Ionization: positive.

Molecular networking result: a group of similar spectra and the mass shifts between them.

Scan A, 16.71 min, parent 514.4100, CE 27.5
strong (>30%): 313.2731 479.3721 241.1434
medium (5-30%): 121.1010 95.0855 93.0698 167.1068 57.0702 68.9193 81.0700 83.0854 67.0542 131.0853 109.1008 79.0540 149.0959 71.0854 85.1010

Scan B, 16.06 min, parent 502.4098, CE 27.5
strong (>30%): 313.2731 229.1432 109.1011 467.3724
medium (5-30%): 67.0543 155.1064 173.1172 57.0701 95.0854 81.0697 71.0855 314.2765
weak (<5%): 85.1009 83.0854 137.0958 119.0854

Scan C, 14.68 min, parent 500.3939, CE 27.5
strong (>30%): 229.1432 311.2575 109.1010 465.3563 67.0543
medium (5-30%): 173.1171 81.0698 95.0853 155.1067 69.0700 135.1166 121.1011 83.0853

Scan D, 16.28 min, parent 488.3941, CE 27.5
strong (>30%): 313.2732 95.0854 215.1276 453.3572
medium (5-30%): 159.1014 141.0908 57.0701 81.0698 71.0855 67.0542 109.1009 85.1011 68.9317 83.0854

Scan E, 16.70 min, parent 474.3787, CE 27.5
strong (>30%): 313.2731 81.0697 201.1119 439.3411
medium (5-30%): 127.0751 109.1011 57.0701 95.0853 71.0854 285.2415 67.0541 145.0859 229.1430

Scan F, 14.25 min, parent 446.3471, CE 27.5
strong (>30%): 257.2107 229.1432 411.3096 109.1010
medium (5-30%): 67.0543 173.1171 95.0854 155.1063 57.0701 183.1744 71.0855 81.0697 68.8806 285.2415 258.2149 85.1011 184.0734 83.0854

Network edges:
D to B: +14.0157, +CH2
F to B: +56.0627, +C4H8
C to B: +2.0159, +H2
E to B: +28.0311, +C2H4
B to A: +12.0002, +C

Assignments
B: Best ion formula, uncertain: C28H56NO6+.
D: Ion formula C27H54NO6+; adduct and structure open. Likely class: Glycerolipids.
F: Ion formula C24H48NO6+; adduct and structure open.
C: Ion formula C28H54NO6+; adduct and structure open. Likely class: Glycerolipids.
E: Best ion formula, uncertain: C26H52NO6+.
A: Ion formula C29H56NO6+; adduct and structure open.
